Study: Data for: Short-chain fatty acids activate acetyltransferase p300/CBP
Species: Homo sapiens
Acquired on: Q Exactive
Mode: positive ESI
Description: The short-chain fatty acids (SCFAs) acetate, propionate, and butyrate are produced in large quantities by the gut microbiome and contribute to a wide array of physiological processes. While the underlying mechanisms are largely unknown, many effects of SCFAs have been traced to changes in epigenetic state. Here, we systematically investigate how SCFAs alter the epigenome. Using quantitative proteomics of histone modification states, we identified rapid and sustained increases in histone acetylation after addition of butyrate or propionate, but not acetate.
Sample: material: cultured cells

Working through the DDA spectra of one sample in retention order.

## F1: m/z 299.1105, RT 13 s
104.0049   51
211.0585   1058 (C8H12NaO5+ (loss of C4H8O2))
225.0740   433 (C9H14NaO5+ (loss of C3H6O2))
271.0790   667 (C10H16NaO7+ (loss of C2H4))
299.1108   9999 (precursor)
Annotation: C12H20O7, seen as [M+Na]+; assigned to Triethyl citrate, CCOC(=O)CC(O)(CC(=O)OCC)C(=O)OCC. Class: Carboxylic acids and derivatives.
Ranked candidates for C12H20O7 [M+Na]+: 93% Triethyl citrate, CCOC(=O)CC(O)(CC(=O)OCC)C(=O)OCC; 7% not listed

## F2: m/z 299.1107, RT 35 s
211.0585   1012 (C8H12NaO5+ (loss of C4H8O2))
225.0744   461 (C9H14NaO5+ (loss of C3H6O2))
269.0914   51
271.0799   602 (C10H16NaO7+ (loss of C2H4))
299.1108   9999 (precursor)
Annotation: C12H20O7, seen as [M+Na]+; assigned to Triethyl citrate, CCOC(=O)CC(O)(CC(=O)OCC)C(=O)OCC. Class: Carboxylic acids and derivatives.
Ranked candidates for C12H20O7 [M+Na]+: 93% Triethyl citrate, CCOC(=O)CC(O)(CC(=O)OCC)C(=O)OCC; 7% not listed

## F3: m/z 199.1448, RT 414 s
71.0502   544 (C4H7O+ (loss of C6H12N2O))
74.0974   173
84.0817   931 (C5H10N+ (loss of C5H9NO2))
112.0763   214
116.9864   156
129.1029   9999 (C6H13N2O+ (loss of C4H6O))
130.1061   669
142.1596   159
175.9859   204
181.1341   1011 (C10H17N2O+ (loss of H2O))
182.1910   569
199.1449   629 (precursor)
Annotation: Likely formula C10H18N2O2 ([M+H]+, ion C10H19N2O2+). Class: Carboxylic acids and derivatives.
Ranked candidates for C10H18N2O2 [M+H]+: 20% CCCC(=O)NC1CCCCNC1=O (in silico); 7% 2-methyl-N-(2-oxoazepan-3-yl)propanamide, CC(C)C(=O)NC1CCCCNC1=O; 4% N-(1-formylpiperidin-2-yl)butanamide, CCCC(=O)NC1CCCCN1C=O; 69% not listed

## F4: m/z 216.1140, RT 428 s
57.0345   200
143.0609   1267 (C9H7N2+ (loss of C3H7NO))
144.0690   224
145.0766   125
160.0874   9999 (C9H10N3+ (loss of C3H4O))
161.0843   140
161.0906   1044
170.0717   161
198.1032   2464 (C12H12N3+ (loss of H2O))
199.1068   292
216.1138   8080 (precursor)
Annotation: Likely formula C12H13N3O ([M+H]+, ion C12H14N3O+). Class: Quinolines and derivatives.
Ranked candidates for C12H13N3O [M+H]+: 19% CCC(=O)NNc1ccc2ccccc2n1 (in silico); 81% not listed

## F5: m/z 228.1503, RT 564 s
57.0710   102
64.9785   392
84.0817   391 (C5H10N+ (loss of C9H8N2))
128.1439   166
130.1596   982
142.1235   106
144.0687   3747 (C9H8N2+•)
145.0767   4802 (C9H9N2+ (loss of C5H9N))
146.0798   565
186.2223   296
196.1004   64
211.1235   559 (C14H15N2+ (loss of NH3))
212.1264   75
228.1502   9999 (precursor)
Annotation: Likely formula C14H17N3 ([M+H]+, ion C14H18N3+). Class: Quinolines and derivatives.
